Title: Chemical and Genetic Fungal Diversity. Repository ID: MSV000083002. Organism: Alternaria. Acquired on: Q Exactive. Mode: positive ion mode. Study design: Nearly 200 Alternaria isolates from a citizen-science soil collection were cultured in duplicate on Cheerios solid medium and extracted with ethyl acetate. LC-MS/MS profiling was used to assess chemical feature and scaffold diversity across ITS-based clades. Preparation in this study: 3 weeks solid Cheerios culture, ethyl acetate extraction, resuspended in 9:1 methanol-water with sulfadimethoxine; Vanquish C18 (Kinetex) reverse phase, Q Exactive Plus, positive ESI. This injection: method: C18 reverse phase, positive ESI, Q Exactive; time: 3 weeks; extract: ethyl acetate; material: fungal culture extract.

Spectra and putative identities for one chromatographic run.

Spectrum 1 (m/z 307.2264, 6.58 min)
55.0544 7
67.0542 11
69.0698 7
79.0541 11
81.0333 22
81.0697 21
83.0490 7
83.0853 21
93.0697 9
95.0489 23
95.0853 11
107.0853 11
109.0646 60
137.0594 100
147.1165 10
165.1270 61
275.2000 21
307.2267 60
Ion formula C19H31O3+; adduct and structure open.
Peak formulas, by exact mass: m/z 55.0544 C4H7+ | m/z 67.0542 C5H7+ | m/z 69.0698 C5H9+ | m/z 79.0541 C6H7+ | m/z 81.0333 C5H5O+ | m/z 81.0697 C6H9+ | m/z 83.0490 C5H7O+ | m/z 83.0853 C6H11+ | m/z 93.0697 C7H9+ | m/z 95.0489 C6H7O+ | m/z 95.0853 C7H11+ | m/z 107.0853 C8H11+ | m/z 109.0646 C7H9O+ | m/z 137.0594 C8H9O2+ | m/z 147.1165 C11H15+ | m/z 165.1270 C11H17O+ | m/z 275.2000 C18H27O2+ loss of CH4O | m/z 307.2267 C19H31O3+ precursor

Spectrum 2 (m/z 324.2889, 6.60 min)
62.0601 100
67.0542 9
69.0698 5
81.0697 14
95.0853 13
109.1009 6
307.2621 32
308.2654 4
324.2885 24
[M+H]+ of NAE 18:2, C20H37NO2.
Peak formulas, by exact mass: m/z 62.0601 C2H8NO+ | m/z 67.0542 C5H7+ | m/z 69.0698 C5H9+ | m/z 81.0697 C6H9+ | m/z 95.0853 C7H11+ | m/z 109.1009 C8H13+ | m/z 307.2621 C20H35O2+ loss of NH3 | m/z 324.2885 C20H38NO2+ precursor

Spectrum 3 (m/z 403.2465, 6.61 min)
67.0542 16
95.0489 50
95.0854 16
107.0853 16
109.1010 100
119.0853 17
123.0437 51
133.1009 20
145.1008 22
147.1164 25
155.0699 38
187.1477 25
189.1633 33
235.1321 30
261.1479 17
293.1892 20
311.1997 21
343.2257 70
C24H35O5+; most likely C24H34O5 as [M+H]+. No structure assigned. Class: Prenol lipids.
Peak formulas, by exact mass: m/z 67.0542 C5H7+ | m/z 95.0489 C6H7O+ | m/z 95.0854 C7H11+ | m/z 107.0853 C8H11+ | m/z 109.1010 C8H13+ | m/z 119.0853 C9H11+ | m/z 123.0437 C7H7O2+ | m/z 133.1009 C10H13+ | m/z 145.1008 C11H13+ | m/z 147.1164 C11H15+ | m/z 155.0699 C8H11O3+ | m/z 187.1477 C14H19+ | m/z 189.1633 C14H21+ | m/z 235.1321 C14H19O3+ | m/z 261.1479 C16H21O3+ | m/z 293.1892 C21H25O+ | m/z 311.1997 C21H27O2+ loss of C3H8O3 | m/z 343.2257 C22H31O3+ loss of C2H4O2

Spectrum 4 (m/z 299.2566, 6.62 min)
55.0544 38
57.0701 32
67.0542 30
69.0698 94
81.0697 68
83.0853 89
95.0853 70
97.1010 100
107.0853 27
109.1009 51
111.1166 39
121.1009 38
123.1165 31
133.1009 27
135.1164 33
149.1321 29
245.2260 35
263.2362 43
Ion formula C18H35O3+; adduct and structure open.
Peak formulas, by exact mass: m/z 55.0544 C4H7+ | m/z 57.0701 C4H9+ | m/z 67.0542 C5H7+ | m/z 69.0698 C5H9+ | m/z 81.0697 C6H9+ | m/z 83.0853 C6H11+ | m/z 95.0853 C7H11+ | m/z 97.1010 C7H13+ | m/z 107.0853 C8H11+ | m/z 109.1009 C8H13+ | m/z 111.1166 C8H15+ | m/z 123.1165 C9H15+ | m/z 133.1009 C10H13+ | m/z 135.1164 C10H15+ | m/z 149.1321 C11H17+ | m/z 245.2260 C18H29+ loss of 3 H2O | m/z 263.2362 C18H31O+ loss of 2 H2O

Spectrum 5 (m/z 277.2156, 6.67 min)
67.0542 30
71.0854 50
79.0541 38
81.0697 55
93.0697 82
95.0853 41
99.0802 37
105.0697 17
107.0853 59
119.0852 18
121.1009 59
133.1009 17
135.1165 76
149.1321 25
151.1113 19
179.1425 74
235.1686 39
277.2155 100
Ion formula C18H29O2+; adduct and structure open.
Peak formulas, by exact mass: m/z 67.0542 C5H7+ | m/z 71.0854 C5H11+ | m/z 79.0541 C6H7+ | m/z 81.0697 C6H9+ | m/z 93.0697 C7H9+ | m/z 95.0853 C7H11+ | m/z 99.0802 C6H11O+ | m/z 105.0697 C8H9+ | m/z 107.0853 C8H11+ | m/z 119.0852 C9H11+ | m/z 133.1009 C10H13+ | m/z 135.1165 C10H15+ | m/z 149.1321 C11H17+ | m/z 151.1113 C10H15O+ | m/z 179.1425 C12H19O+ loss of C6H10O | m/z 235.1686 C15H23O2+ loss of C3H6 | m/z 277.2155 C18H29O2+ precursor

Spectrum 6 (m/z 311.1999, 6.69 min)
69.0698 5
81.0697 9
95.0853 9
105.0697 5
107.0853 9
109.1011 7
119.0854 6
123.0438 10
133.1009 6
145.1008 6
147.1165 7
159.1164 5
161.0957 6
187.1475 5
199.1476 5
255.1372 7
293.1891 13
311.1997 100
Ion formula C21H27O2+; adduct and structure open.
Peak formulas, by exact mass: m/z 69.0698 C5H9+ | m/z 81.0697 C6H9+ | m/z 95.0853 C7H11+ | m/z 105.0697 C8H9+ | m/z 107.0853 C8H11+ | m/z 109.1011 C8H13+ | m/z 119.0854 C9H11+ | m/z 123.0438 C7H7O2+ | m/z 133.1009 C10H13+ | m/z 145.1008 C11H13+ | m/z 147.1165 C11H15+ | m/z 159.1164 C12H15+ | m/z 161.0957 C11H13O+ | m/z 187.1475 C14H19+ | m/z 199.1476 C15H19+ | m/z 255.1372 C17H19O2+ loss of C4H8 | m/z 293.1891 C21H25O+ loss of H2O | m/z 311.1997 C21H27O2+ precursor

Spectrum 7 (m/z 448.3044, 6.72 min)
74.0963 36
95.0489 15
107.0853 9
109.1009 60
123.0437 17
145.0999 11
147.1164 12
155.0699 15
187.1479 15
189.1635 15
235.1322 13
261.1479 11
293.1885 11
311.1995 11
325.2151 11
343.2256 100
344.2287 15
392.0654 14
Ion formula C26H42NO5+; adduct and structure open. Class: Prenol lipids.
Peak formulas, by exact mass: m/z 95.0489 C6H7O+ | m/z 107.0853 C8H11+ | m/z 109.1009 C8H13+ | m/z 123.0437 C7H7O2+ | m/z 145.0999 C11H13+ | m/z 147.1164 C11H15+ | m/z 155.0699 C8H11O3+ | m/z 187.1479 C14H19+ | m/z 189.1635 C14H21+ | m/z 235.1322 C14H19O3+ | m/z 261.1479 C16H21O3+ | m/z 343.2256 C22H31O3+

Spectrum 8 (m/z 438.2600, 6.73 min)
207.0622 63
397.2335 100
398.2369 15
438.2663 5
C25H37NNaO4+; most likely C25H37NO4 as [M+Na]+. No structure assigned. This ion alone may not settle the call.
Peak formulas, by exact mass: m/z 207.0622 C9H12NaO4+ | m/z 397.2335 C23H34NaO4+ loss of C2H3N

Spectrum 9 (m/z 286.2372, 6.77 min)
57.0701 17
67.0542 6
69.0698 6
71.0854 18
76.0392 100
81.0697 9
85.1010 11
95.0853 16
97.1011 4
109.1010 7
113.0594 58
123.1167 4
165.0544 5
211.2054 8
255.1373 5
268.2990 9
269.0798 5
[M+H]+ of C16H31NO3. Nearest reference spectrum Gly-C14:0, CCCCCCCCCCCCCC(=O)NCC(=O)O; the fit is partial, so an isomer is as likely. Branching and double-bond position are not determined by this spectrum. Belongs to Organic acids and derivatives / Carboxylic acids and derivatives.
Peak formulas, by exact mass: m/z 57.0701 C4H9+ | m/z 67.0542 C5H7+ | m/z 69.0698 C5H9+ | m/z 71.0854 C5H11+ | m/z 76.0392 C2H6NO2+ | m/z 81.0697 C6H9+ | m/z 85.1010 C6H13+ | m/z 95.0853 C7H11+ | m/z 97.1011 C7H13+ | m/z 109.1010 C8H13+ | m/z 123.1167 C9H15+

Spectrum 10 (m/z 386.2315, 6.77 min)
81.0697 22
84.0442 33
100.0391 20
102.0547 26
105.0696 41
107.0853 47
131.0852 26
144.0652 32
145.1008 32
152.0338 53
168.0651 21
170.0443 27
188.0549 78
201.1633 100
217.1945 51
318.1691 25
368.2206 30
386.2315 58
C23H32NO4+; most likely C23H31NO4 as [M+H]+. No structure assigned.
Peak formulas, by exact mass: m/z 81.0697 C6H9+ | m/z 84.0442 C4H6NO+ | m/z 100.0391 C4H6NO2+ | m/z 102.0547 C4H8NO2+ | m/z 105.0696 C8H9+ | m/z 107.0853 C8H11+ | m/z 131.0852 C10H11+ | m/z 144.0652 C6H10NO3+ | m/z 145.1008 C11H13+ | m/z 152.0338 C7H6NO3+ | m/z 168.0651 C8H10NO3+ | m/z 170.0443 C7H8NO4+ | m/z 201.1633 C15H21+ | m/z 217.1945 C16H25+ | m/z 318.1691 C18H24NO4+ loss of C5H8 | m/z 368.2206 C23H30NO3+ loss of H2O | m/z 386.2315 C23H32NO4+ precursor

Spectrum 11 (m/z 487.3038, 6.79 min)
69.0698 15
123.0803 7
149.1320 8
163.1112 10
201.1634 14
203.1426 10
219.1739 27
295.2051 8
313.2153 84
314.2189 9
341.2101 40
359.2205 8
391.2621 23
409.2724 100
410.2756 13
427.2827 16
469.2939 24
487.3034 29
Ion formula C29H43O6+; adduct and structure open.
Peak formulas, by exact mass: m/z 69.0698 C5H9+ | m/z 123.0803 C8H11O+ | m/z 149.1320 C11H17+ | m/z 163.1112 C11H15O+ | m/z 201.1634 C15H21+ | m/z 203.1426 C14H19O+ | m/z 219.1739 C15H23O+ | m/z 295.2051 C21H27O+ | m/z 313.2153 C21H29O2+ | m/z 341.2101 C22H29O3+ | m/z 359.2205 C22H31O4+ | m/z 391.2621 C27H35O2+ loss of C2H8O4 | m/z 409.2724 C27H37O3+ loss of C2H6O3 | m/z 427.2827 C27H39O4+ loss of C2H4O2 | m/z 469.2939 C29H41O5+ loss of H2O | m/z 487.3034 C29H43O6+ precursor

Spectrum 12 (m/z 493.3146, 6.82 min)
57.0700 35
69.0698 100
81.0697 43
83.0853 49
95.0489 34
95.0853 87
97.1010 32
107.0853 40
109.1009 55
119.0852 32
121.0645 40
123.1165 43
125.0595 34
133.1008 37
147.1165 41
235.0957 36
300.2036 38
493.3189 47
Ion formula C28H45O7+; adduct and structure open.
Peak formulas, by exact mass: m/z 57.0700 C4H9+ | m/z 69.0698 C5H9+ | m/z 81.0697 C6H9+ | m/z 83.0853 C6H11+ | m/z 95.0489 C6H7O+ | m/z 95.0853 C7H11+ | m/z 97.1010 C7H13+ | m/z 107.0853 C8H11+ | m/z 109.1009 C8H13+ | m/z 119.0852 C9H11+ | m/z 121.0645 C8H9O+ | m/z 123.1165 C9H15+ | m/z 125.0595 C7H9O2+ | m/z 133.1008 C10H13+ | m/z 147.1165 C11H15+ | m/z 235.0957 C13H15O4+ | m/z 493.3189 C28H45O7+ precursor

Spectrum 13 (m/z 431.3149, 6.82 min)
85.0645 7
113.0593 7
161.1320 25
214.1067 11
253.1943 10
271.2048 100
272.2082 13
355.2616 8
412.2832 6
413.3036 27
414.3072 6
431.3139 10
Ion formula C27H43O4+; adduct and structure open. Class: Steroids and steroid derivatives.
Peak formulas, by exact mass: m/z 85.0645 C5H9O+ | m/z 113.0593 C6H9O2+ | m/z 161.1320 C12H17+ | m/z 253.1943 C19H25+ | m/z 271.2048 C19H27O+ | m/z 355.2616 C24H35O2+ loss of C3H8O2 | m/z 413.3036 C27H41O3+ loss of H2O | m/z 431.3139 C27H43O4+ precursor

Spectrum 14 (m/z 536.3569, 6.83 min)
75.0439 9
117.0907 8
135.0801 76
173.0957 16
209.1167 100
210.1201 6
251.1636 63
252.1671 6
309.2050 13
C30H50NO7+; most likely C30H46O7 as [M+NH4]+. No structure assigned. Class: Benzene and substituted derivatives.
Peak formulas, by exact mass: m/z 75.0439 C3H7O2+ | m/z 117.0907 C6H13O2+ | m/z 135.0801 C9H11O+ | m/z 173.0957 C12H13O+ | m/z 209.1167 C12H17O3+ | m/z 251.1636 C15H23O3+ | m/z 309.2050 C18H29O4+

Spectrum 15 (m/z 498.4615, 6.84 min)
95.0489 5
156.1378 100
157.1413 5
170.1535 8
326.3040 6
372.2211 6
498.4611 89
C29H60N3O3+; most likely C29H59N3O3 as [M+H]+. No structure assigned.
Peak formulas, by exact mass: m/z 95.0489 C6H7O+ | m/z 156.1378 C9H18NO+ | m/z 170.1535 C10H20NO+ | m/z 326.3040 C20H40NO2+ | m/z 498.4611 C29H60N3O3+ precursor

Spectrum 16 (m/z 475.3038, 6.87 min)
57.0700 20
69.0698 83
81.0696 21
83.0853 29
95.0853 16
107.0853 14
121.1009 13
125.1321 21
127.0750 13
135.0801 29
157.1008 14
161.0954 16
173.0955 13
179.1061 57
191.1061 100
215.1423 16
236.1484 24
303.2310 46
Ion formula C28H43O6+; adduct and structure open.
Peak formulas, by exact mass: m/z 57.0700 C4H9+ | m/z 69.0698 C5H9+ | m/z 81.0696 C6H9+ | m/z 83.0853 C6H11+ | m/z 95.0853 C7H11+ | m/z 107.0853 C8H11+ | m/z 125.1321 C9H17+ | m/z 127.0750 C7H11O2+ | m/z 135.0801 C9H11O+ | m/z 157.1008 C12H13+ | m/z 161.0954 C11H13O+ | m/z 173.0955 C12H13O+ | m/z 179.1061 C11H15O2+ | m/z 191.1061 C12H15O2+ | m/z 215.1423 C15H19O+ | m/z 303.2310 C20H31O2+

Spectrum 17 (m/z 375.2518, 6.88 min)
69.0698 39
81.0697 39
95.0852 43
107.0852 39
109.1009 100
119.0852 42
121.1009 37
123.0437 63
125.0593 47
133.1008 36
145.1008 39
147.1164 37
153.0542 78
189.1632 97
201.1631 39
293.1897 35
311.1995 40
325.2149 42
Ion formula C23H35O4+; adduct and structure open. Class: Prenol lipids.
Peak formulas, by exact mass: m/z 69.0698 C5H9+ | m/z 81.0697 C6H9+ | m/z 95.0852 C7H11+ | m/z 107.0852 C8H11+ | m/z 109.1009 C8H13+ | m/z 119.0852 C9H11+ | m/z 123.0437 C7H7O2+ | m/z 125.0593 C7H9O2+ | m/z 133.1008 C10H13+ | m/z 145.1008 C11H13+ | m/z 147.1164 C11H15+ | m/z 153.0542 C8H9O3+ | m/z 189.1632 C14H21+ | m/z 201.1631 C15H21+ | m/z 293.1897 C21H25O+ loss of C2H10O3 | m/z 311.1995 C21H27O2+ loss of C2H8O2 | m/z 325.2149 C22H29O2+ loss of CH6O2

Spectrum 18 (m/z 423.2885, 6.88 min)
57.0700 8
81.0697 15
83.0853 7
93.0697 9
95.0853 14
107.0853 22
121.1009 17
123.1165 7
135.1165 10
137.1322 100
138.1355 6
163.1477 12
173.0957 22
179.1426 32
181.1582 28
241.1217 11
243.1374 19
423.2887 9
Ion formula probably C28H39O3+.
Peak formulas, by exact mass: m/z 57.0700 C4H9+ | m/z 81.0697 C6H9+ | m/z 83.0853 C6H11+ | m/z 93.0697 C7H9+ | m/z 95.0853 C7H11+ | m/z 107.0853 C8H11+ | m/z 123.1165 C9H15+ | m/z 135.1165 C10H15+ | m/z 137.1322 C10H17+ | m/z 163.1477 C12H19+ | m/z 173.0957 C12H13O+ | m/z 179.1426 C12H19O+ | m/z 181.1582 C12H21O+ | m/z 241.1217 C16H17O2+ | m/z 243.1374 C16H19O2+ | m/z 423.2887 C28H39O3+ precursor

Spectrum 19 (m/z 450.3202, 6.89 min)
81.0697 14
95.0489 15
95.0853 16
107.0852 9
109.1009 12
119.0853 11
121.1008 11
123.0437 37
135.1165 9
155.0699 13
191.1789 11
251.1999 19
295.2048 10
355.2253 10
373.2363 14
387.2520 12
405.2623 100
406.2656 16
C26H44NO5+; most likely C26H40O5 as [M+NH4]+. No structure assigned.
Peak formulas, by exact mass: m/z 81.0697 C6H9+ | m/z 95.0489 C6H7O+ | m/z 95.0853 C7H11+ | m/z 107.0852 C8H11+ | m/z 109.1009 C8H13+ | m/z 119.0853 C9H11+ | m/z 123.0437 C7H7O2+ | m/z 135.1165 C10H15+ | m/z 155.0699 C8H11O3+ | m/z 191.1789 C14H23+ | m/z 251.1999 C16H27O2+ | m/z 355.2253 C23H31O3+ loss of C3H13NO2 | m/z 373.2363 C23H33O4+ loss of C3H11NO | m/z 387.2520 C24H35O4+ loss of C2H9NO | m/z 405.2623 C24H37O5+ loss of C2H7N

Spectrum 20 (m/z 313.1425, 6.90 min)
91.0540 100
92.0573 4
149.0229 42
Benzyl butyl phthalate, CCCCOC(=O)c1ccccc1C(=O)OCc1ccccc1 or a close isomer (C19H20O4, [M+H]+). Class: Benzene and substituted derivatives.
Possible structures for C19H20O4 [M+H]+ (probability): Benzyl butyl phthalate, CCCCOC(=O)c1ccccc1C(=O)OCc1ccccc1, p=0.92 | none of these, p=0.08
Peak formulas, by exact mass: m/z 91.0540 C7H7+ | m/z 149.0229 C8H5O3+

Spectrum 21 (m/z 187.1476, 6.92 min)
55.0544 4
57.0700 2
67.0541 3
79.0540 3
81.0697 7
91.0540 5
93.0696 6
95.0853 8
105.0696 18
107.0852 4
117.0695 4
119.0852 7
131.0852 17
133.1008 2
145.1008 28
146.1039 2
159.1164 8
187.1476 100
Ion formula C14H19+; adduct and structure open. May be an in-source fragment.
Peak formulas, by exact mass: m/z 55.0544 C4H7+ | m/z 57.0700 C4H9+ | m/z 67.0541 C5H7+ | m/z 79.0540 C6H7+ | m/z 81.0697 C6H9+ | m/z 91.0540 C7H7+ loss of C7H12 | m/z 93.0696 C7H9+ loss of C7H10 | m/z 95.0853 C7H11+ loss of C7H8 | m/z 105.0696 C8H9+ loss of C6H10 | m/z 107.0852 C8H11+ loss of C6H8 | m/z 117.0695 C9H9+ loss of C5H10 | m/z 119.0852 C9H11+ loss of C5H8 | m/z 131.0852 C10H11+ loss of C4H8 | m/z 133.1008 C10H13+ loss of C4H6 | m/z 145.1008 C11H13+ loss of C3H6 | m/z 159.1164 C12H15+ loss of C2H4 | m/z 187.1476 C14H19+ precursor

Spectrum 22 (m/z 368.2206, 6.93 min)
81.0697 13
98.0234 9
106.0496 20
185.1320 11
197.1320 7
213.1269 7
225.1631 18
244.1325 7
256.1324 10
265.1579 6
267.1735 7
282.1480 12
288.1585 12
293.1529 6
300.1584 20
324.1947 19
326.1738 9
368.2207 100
Ion formula C23H30NO3+; adduct and structure open.
Peak formulas, by exact mass: m/z 81.0697 C6H9+ | m/z 98.0234 C4H4NO2+ | m/z 106.0496 C3H8NO3+ | m/z 185.1320 C14H17+ | m/z 197.1320 C15H17+ | m/z 213.1269 C15H17O+ | m/z 225.1631 C17H21+ | m/z 244.1325 C15H18NO2+ | m/z 256.1324 C16H18NO2+ | m/z 265.1579 C19H21O+ | m/z 267.1735 C19H23O+ | m/z 282.1480 C18H20NO2+ loss of C5H10O | m/z 288.1585 C17H22NO3+ loss of C6H8 | m/z 293.1529 C20H21O2+ loss of C3H9NO | m/z 300.1584 C18H22NO3+ loss of C5H8 | m/z 324.1947 C21H26NO2+ loss of C2H4O | m/z 326.1738 C20H24NO3+ loss of C3H6 | m/z 368.2207 C23H30NO3+ precursor

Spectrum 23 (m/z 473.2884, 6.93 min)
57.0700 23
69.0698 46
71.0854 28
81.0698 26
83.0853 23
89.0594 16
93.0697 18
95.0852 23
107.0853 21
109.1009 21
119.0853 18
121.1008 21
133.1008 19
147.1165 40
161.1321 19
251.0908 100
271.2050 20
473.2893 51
Ion formula C28H41O6+; adduct and structure open.
Peak formulas, by exact mass: m/z 57.0700 C4H9+ | m/z 69.0698 C5H9+ | m/z 71.0854 C5H11+ | m/z 81.0698 C6H9+ | m/z 83.0853 C6H11+ | m/z 93.0697 C7H9+ | m/z 95.0852 C7H11+ | m/z 107.0853 C8H11+ | m/z 109.1009 C8H13+ | m/z 119.0853 C9H11+ | m/z 133.1008 C10H13+ | m/z 147.1165 C11H15+ | m/z 161.1321 C12H17+ | m/z 251.0908 C13H15O5+ | m/z 271.2050 C19H27O+ | m/z 473.2893 C28H41O6+ precursor

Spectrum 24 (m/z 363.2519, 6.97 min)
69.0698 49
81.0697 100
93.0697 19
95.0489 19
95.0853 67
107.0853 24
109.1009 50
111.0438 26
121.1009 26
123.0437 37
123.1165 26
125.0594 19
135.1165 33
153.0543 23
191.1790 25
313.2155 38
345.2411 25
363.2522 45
Ion formula C22H35O4+; adduct and structure open. Class: Prenol lipids.
Peak formulas, by exact mass: m/z 69.0698 C5H9+ | m/z 81.0697 C6H9+ | m/z 93.0697 C7H9+ | m/z 95.0489 C6H7O+ | m/z 95.0853 C7H11+ | m/z 107.0853 C8H11+ | m/z 109.1009 C8H13+ | m/z 111.0438 C6H7O2+ | m/z 123.0437 C7H7O2+ | m/z 123.1165 C9H15+ | m/z 125.0594 C7H9O2+ | m/z 135.1165 C10H15+ | m/z 153.0543 C8H9O3+ | m/z 191.1790 C14H23+ | m/z 313.2155 C21H29O2+ loss of CH6O2 | m/z 345.2411 C22H33O3+ loss of H2O | m/z 363.2522 C22H35O4+ precursor

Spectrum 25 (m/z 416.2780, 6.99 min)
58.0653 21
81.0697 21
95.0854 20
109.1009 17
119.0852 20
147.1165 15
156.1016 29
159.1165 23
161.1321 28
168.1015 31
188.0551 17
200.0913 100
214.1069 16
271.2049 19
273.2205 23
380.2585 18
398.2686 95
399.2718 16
C25H38NO4+; most likely C25H37NO4 as [M+H]+. No structure assigned.
Possible structures for C25H37NO4 [M+H]+ (probability): CC1CC(C)C2C(C=CC(C3(C)OC3C)C2C(=O)C2=C(O)C(C(C)C)N(C)C2=O)C1, p=0.20 | none of these, p=0.80
Peak formulas, by exact mass: m/z 58.0653 C3H8N+ | m/z 81.0697 C6H9+ | m/z 95.0854 C7H11+ | m/z 109.1009 C8H13+ | m/z 119.0852 C9H11+ | m/z 147.1165 C11H15+ | m/z 156.1016 C8H14NO2+ | m/z 159.1165 C12H15+ | m/z 161.1321 C12H17+ | m/z 168.1015 C9H14NO2+ | m/z 200.0913 C9H14NO4+ | m/z 214.1069 C10H16NO4+ | m/z 271.2049 C19H27O+ | m/z 273.2205 C19H29O+ | m/z 380.2585 C25H34NO2+ loss of 2 H2O | m/z 398.2686 C25H36NO3+ loss of H2O

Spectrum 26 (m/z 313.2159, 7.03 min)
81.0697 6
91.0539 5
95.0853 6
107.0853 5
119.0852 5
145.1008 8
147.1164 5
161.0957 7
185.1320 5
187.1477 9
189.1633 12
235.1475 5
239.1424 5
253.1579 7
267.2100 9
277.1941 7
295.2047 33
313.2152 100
Ion formula C21H29O2+; adduct and structure open. Possibly an in-source product of 24.
Peak formulas, by exact mass: m/z 81.0697 C6H9+ | m/z 91.0539 C7H7+ | m/z 95.0853 C7H11+ | m/z 107.0853 C8H11+ | m/z 119.0852 C9H11+ | m/z 145.1008 C11H13+ | m/z 147.1164 C11H15+ | m/z 161.0957 C11H13O+ | m/z 185.1320 C14H17+ | m/z 187.1477 C14H19+ | m/z 189.1633 C14H21+ | m/z 235.1475 C18H19+ loss of C3H10O2 | m/z 239.1424 C17H19O+ loss of C4H10O | m/z 253.1579 C18H21O+ loss of C3H8O | m/z 267.2100 C20H27+ loss of CH2O2 | m/z 277.1941 C21H25+ loss of 2 H2O | m/z 295.2047 C21H27O+ loss of H2O | m/z 313.2152 C21H29O2+ precursor

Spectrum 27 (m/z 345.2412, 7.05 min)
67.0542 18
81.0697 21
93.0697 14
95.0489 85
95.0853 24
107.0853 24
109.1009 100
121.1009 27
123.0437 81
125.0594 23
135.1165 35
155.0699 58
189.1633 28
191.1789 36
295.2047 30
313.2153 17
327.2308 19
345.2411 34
Ion formula C22H33O3+; adduct and structure open. Class: Prenol lipids.
Peak formulas, by exact mass: m/z 67.0542 C5H7+ | m/z 81.0697 C6H9+ | m/z 93.0697 C7H9+ | m/z 95.0489 C6H7O+ | m/z 95.0853 C7H11+ | m/z 107.0853 C8H11+ | m/z 109.1009 C8H13+ | m/z 123.0437 C7H7O2+ | m/z 125.0594 C7H9O2+ | m/z 135.1165 C10H15+ | m/z 155.0699 C8H11O3+ | m/z 189.1633 C14H21+ | m/z 191.1789 C14H23+ | m/z 295.2047 C21H27O+ loss of CH6O2 | m/z 313.2153 C21H29O2+ loss of CH4O | m/z 327.2308 C22H31O2+ loss of H2O | m/z 345.2411 C22H33O3+ precursor

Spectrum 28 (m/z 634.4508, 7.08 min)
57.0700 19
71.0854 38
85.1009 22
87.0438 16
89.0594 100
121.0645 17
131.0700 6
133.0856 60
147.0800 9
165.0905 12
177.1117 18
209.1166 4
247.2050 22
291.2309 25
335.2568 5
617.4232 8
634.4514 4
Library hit: Nonoxynol-9; C33H60O10; [M+NH4]+; CCCCCCCCCc1ccc(OCCOCCOCCOCCOCCOCCOCCOCCOCCO)cc1. Compound class: Benzenoids > Phenol ethers.
Peak formulas, by exact mass: m/z 57.0700 C4H9+ | m/z 71.0854 C5H11+ | m/z 85.1009 C6H13+ | m/z 87.0438 C4H7O2+ | m/z 89.0594 C4H9O2+ | m/z 121.0645 C8H9O+ | m/z 131.0700 C6H11O3+ | m/z 133.0856 C6H13O3+ | m/z 147.0800 C10H11O+ | m/z 165.0905 C10H13O2+ | m/z 177.1117 C8H17O4+ | m/z 209.1166 C12H17O3+ | m/z 247.2050 C17H27O+ | m/z 291.2309 C19H31O2+ | m/z 335.2568 C21H35O3+ | m/z 617.4232 C33H61O10+ loss of NH3 | m/z 634.4514 C33H64NO10+ precursor

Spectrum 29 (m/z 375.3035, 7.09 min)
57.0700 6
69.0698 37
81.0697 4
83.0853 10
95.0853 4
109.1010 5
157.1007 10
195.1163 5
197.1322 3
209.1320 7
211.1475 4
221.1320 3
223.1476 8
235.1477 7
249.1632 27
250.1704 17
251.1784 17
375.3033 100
Ion formula C28H39+; adduct and structure open.
Peak formulas, by exact mass: m/z 57.0700 C4H9+ | m/z 69.0698 C5H9+ | m/z 81.0697 C6H9+ | m/z 83.0853 C6H11+ | m/z 95.0853 C7H11+ | m/z 109.1010 C8H13+ | m/z 157.1007 C12H13+ | m/z 195.1163 C15H15+ | m/z 197.1322 C15H17+ | m/z 209.1320 C16H17+ | m/z 211.1475 C16H19+ | m/z 221.1320 C17H17+ | m/z 223.1476 C17H19+ | m/z 235.1477 C18H19+ | m/z 249.1632 C19H21+ | m/z 250.1704 C19H22+• | m/z 251.1784 C19H23+ | m/z 375.3033 C28H39+ precursor
